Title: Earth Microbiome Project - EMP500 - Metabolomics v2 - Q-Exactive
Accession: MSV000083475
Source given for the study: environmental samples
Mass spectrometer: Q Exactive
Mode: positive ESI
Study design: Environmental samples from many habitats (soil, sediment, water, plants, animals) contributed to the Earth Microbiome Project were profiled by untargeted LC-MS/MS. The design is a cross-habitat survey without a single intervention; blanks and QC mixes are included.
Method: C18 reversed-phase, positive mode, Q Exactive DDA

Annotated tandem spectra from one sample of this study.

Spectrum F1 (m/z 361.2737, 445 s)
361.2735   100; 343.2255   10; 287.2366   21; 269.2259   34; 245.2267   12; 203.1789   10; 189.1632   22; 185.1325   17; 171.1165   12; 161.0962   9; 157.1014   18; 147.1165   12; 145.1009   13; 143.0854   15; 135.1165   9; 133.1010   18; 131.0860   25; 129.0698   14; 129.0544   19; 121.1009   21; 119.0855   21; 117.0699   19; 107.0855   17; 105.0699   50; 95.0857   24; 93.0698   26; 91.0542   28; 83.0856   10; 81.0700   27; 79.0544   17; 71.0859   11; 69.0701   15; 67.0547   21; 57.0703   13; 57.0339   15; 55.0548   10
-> The ion is C23H37O3+.
Peak formulas, by exact mass: 55.0548 = C4H7+; 57.0339 = C3H5O+; 57.0703 = C4H9+; 67.0547 = C5H7+; 69.0701 = C5H9+; 71.0859 = C5H11+; 79.0544 = C6H7+; 81.0700 = C6H9+; 83.0856 = C6H11+; 91.0542 = C7H7+; 93.0698 = C7H9+; 95.0857 = C7H11+; 105.0699 = C8H9+; 107.0855 = C8H11+; 117.0699 = C9H9+; 119.0855 = C9H11+; 121.1009 = C9H13+; 129.0544 = C6H9O3+; 129.0698 = C10H9+; 131.0860 = C10H11+; 133.1010 = C10H13+; 135.1165 = C10H15+; 143.0854 = C11H11+; 145.1009 = C11H13+; 147.1165 = C11H15+; 157.1014 = C12H13+; 161.0962 = C11H13O+; 171.1165 = C13H15+; 185.1325 = C14H17+; 189.1632 = C14H21+; 203.1789 = C15H23+; 245.2267 = C18H29+; 269.2259 = C20H29+ (C3H8O3 lost); 287.2366 = C20H31O+ (C3H6O2 lost); 361.2735 = C23H37O3+ (precursor)

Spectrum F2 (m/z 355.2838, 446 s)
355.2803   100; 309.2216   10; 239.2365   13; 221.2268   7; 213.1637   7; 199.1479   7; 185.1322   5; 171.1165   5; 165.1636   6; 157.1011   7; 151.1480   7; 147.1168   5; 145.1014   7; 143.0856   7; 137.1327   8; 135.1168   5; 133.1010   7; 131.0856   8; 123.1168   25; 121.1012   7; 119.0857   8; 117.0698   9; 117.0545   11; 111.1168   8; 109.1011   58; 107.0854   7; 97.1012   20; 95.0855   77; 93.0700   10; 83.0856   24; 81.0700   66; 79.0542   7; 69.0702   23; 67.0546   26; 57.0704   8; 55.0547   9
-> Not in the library, but it fragments like MG 18:3 offset by +2.0157 = +H2. Ion C21H39O4+, neutral C21H38O4. The link is tentative.
Peak formulas, by exact mass: 55.0547 = C4H7+; 57.0704 = C4H9+; 67.0546 = C5H7+; 69.0702 = C5H9+; 79.0542 = C6H7+; 81.0700 = C6H9+; 83.0856 = C6H11+; 93.0700 = C7H9+; 95.0855 = C7H11+; 97.1012 = C7H13+; 107.0854 = C8H11+; 109.1011 = C8H13+; 111.1168 = C8H15+; 117.0698 = C9H9+; 119.0857 = C9H11+; 121.1012 = C9H13+; 123.1168 = C9H15+; 131.0856 = C10H11+; 133.1010 = C10H13+; 135.1168 = C10H15+; 137.1327 = C10H17+; 145.1014 = C11H13+; 147.1168 = C11H15+; 151.1480 = C11H19+; 165.1636 = C12H21+; 355.2803 = C21H39O4+ (precursor)

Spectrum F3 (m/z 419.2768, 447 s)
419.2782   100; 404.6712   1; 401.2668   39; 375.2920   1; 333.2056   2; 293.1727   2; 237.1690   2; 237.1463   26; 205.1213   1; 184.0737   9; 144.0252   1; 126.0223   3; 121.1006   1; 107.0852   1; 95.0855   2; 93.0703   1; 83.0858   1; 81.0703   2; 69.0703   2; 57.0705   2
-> Likely formula C23H40O5 ([M+Na]+, ion C23H40NaO5+).
Peak formulas, by exact mass: 57.0705 = C4H9+; 69.0703 = C5H9+; 81.0703 = C6H9+; 95.0855 = C7H11+; 184.0737 = C9H12O4+•; 237.1463 = C12H22NaO3+; 237.1690 = C11H25O5+; 293.1727 = C15H26NaO4+; 401.2668 = C23H38NaO4+ (H2O lost); 419.2782 = C23H40NaO5+ (precursor)
Ranked candidates for C23H40O5 [M+Na]+: CCCCC(O)C(C)(C)C=CC1C(O)CC(=O)C1CCCCCCC(=O)OC (6%); CCC=C(C)CC(C)C(=O)C(C)C1(O)OC(C(C)C(=O)CC)C(C)C(O)C1C (3%); CCCCC(C)(O)CC=CC1CCC(=O)C1CCCCCCC(=O)C(O)OC (3%); not listed (88%)

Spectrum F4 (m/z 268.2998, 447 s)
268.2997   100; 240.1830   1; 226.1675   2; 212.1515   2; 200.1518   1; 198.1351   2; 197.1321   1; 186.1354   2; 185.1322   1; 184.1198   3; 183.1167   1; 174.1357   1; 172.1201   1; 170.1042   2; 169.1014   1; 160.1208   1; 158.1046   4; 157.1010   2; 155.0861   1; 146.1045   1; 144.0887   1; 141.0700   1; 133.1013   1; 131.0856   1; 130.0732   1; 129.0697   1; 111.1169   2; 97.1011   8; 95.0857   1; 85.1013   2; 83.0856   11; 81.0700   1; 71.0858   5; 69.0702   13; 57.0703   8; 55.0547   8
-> The ion is C18H38N+.
Peak formulas, by exact mass: 55.0547 = C4H7+; 57.0703 = C4H9+; 69.0702 = C5H9+; 71.0858 = C5H11+; 81.0700 = C6H9+; 83.0856 = C6H11+; 85.1013 = C6H13+; 95.0857 = C7H11+; 97.1011 = C7H13+; 111.1169 = C8H15+; 268.2997 = C18H38N+ (precursor)

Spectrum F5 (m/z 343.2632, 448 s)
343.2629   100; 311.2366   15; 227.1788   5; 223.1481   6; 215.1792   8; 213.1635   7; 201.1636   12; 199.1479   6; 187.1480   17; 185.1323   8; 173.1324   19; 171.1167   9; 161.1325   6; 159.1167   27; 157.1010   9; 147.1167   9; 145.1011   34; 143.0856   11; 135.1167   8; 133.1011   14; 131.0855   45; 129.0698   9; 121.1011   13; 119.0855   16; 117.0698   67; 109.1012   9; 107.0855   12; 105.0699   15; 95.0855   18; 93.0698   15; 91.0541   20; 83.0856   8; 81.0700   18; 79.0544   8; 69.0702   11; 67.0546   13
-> The ion is C23H35O2+.
Peak formulas, by exact mass: 67.0546 = C5H7+; 69.0702 = C5H9+; 79.0544 = C6H7+; 81.0700 = C6H9+; 83.0856 = C6H11+; 91.0541 = C7H7+; 93.0698 = C7H9+; 95.0855 = C7H11+; 105.0699 = C8H9+; 107.0855 = C8H11+; 109.1012 = C8H13+; 117.0698 = C9H9+; 119.0855 = C9H11+; 121.1011 = C9H13+; 129.0698 = C10H9+; 131.0855 = C10H11+; 133.1011 = C10H13+; 135.1167 = C10H15+; 143.0856 = C11H11+; 145.1011 = C11H13+; 147.1167 = C11H15+; 157.1010 = C12H13+; 159.1167 = C12H15+; 161.1325 = C12H17+; 171.1167 = C13H15+; 173.1324 = C13H17+; 185.1323 = C14H17+; 187.1480 = C14H19+; 199.1479 = C15H19+; 201.1636 = C15H21+; 213.1635 = C16H21+; 215.1792 = C16H23+; 227.1788 = C17H23+; 311.2366 = C22H31O+ (CH4O lost); 343.2629 = C23H35O2+ (precursor)

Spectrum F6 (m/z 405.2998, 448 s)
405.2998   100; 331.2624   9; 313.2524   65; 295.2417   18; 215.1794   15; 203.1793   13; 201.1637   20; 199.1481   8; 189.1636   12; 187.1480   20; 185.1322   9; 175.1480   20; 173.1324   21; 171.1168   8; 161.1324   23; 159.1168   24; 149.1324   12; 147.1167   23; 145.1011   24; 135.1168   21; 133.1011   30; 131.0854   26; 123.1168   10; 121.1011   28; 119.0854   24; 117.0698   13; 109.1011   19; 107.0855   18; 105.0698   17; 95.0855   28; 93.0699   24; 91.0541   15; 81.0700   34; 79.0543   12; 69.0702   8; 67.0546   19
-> The ion is C25H41O4+. Class: Glycerolipids.
Peak formulas, by exact mass: 67.0546 = C5H7+; 69.0702 = C5H9+; 79.0543 = C6H7+; 81.0700 = C6H9+; 91.0541 = C7H7+; 93.0699 = C7H9+; 95.0855 = C7H11+; 105.0698 = C8H9+; 107.0855 = C8H11+; 109.1011 = C8H13+; 117.0698 = C9H9+; 119.0854 = C9H11+; 121.1011 = C9H13+; 123.1168 = C9H15+; 131.0854 = C10H11+; 133.1011 = C10H13+; 135.1168 = C10H15+; 145.1011 = C11H13+; 147.1167 = C11H15+; 149.1324 = C11H17+; 159.1168 = C12H15+; 161.1324 = C12H17+; 171.1168 = C13H15+; 173.1324 = C13H17+; 175.1480 = C13H19+; 185.1322 = C14H17+; 187.1480 = C14H19+; 189.1636 = C14H21+; 199.1481 = C15H19+; 201.1637 = C15H21+; 203.1793 = C15H23+; 215.1794 = C16H23+; 295.2417 = C22H31+; 313.2524 = C22H33O+ (C3H8O3 lost); 331.2624 = C22H35O2+ (C3H6O2 lost); 405.2998 = C25H41O4+ (precursor)

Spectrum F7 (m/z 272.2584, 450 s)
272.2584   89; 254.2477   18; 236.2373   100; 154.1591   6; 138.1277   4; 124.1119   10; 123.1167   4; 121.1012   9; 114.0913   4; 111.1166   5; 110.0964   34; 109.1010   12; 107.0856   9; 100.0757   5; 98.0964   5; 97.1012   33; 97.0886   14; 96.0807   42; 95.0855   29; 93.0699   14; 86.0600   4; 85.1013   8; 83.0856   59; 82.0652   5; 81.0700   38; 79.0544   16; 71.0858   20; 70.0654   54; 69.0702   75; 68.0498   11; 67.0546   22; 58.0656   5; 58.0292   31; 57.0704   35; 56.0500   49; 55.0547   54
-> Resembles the [M+H]+ spectrum of SPB 17:1;O2 (m/z 286.2741); the precursor differs by -CH2. That gives C16H33NO2 ([M+H]+). Reads as one CH2 fewer (demethylated form or lower homolog). The link is tentative.
Peak formulas, by exact mass: 55.0547 = C4H7+; 56.0500 = C3H6N+; 57.0704 = C4H9+; 58.0292 = C2H4NO+; 67.0546 = C5H7+; 68.0498 = C4H6N+; 69.0702 = C5H9+; 70.0654 = C4H8N+; 71.0858 = C5H11+; 79.0544 = C6H7+; 81.0700 = C6H9+; 82.0652 = C5H8N+; 83.0856 = C6H11+; 85.1013 = C6H13+; 86.0600 = C4H8NO+; 93.0699 = C7H9+; 95.0855 = C7H11+; 96.0807 = C6H10N+; 97.1012 = C7H13+; 100.0757 = C5H10NO+; 107.0856 = C8H11+; 109.1010 = C8H13+; 110.0964 = C7H12N+; 111.1166 = C8H15+; 121.1012 = C9H13+; 123.1167 = C9H15+; 236.2373 = C16H30N+ (2 H2O lost); 254.2477 = C16H32NO+ (H2O lost); 272.2584 = C16H34NO2+ (precursor)

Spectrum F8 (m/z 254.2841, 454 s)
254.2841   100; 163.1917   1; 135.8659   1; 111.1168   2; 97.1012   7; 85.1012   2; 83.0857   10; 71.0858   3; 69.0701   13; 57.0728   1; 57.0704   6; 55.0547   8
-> The ion is C17H36N+.
Peak formulas, by exact mass: 55.0547 = C4H7+; 57.0704 = C4H9+; 69.0701 = C5H9+; 71.0858 = C5H11+; 83.0857 = C6H11+; 85.1012 = C6H13+; 97.1012 = C7H13+; 111.1168 = C8H15+; 254.2841 = C17H36N+ (precursor)
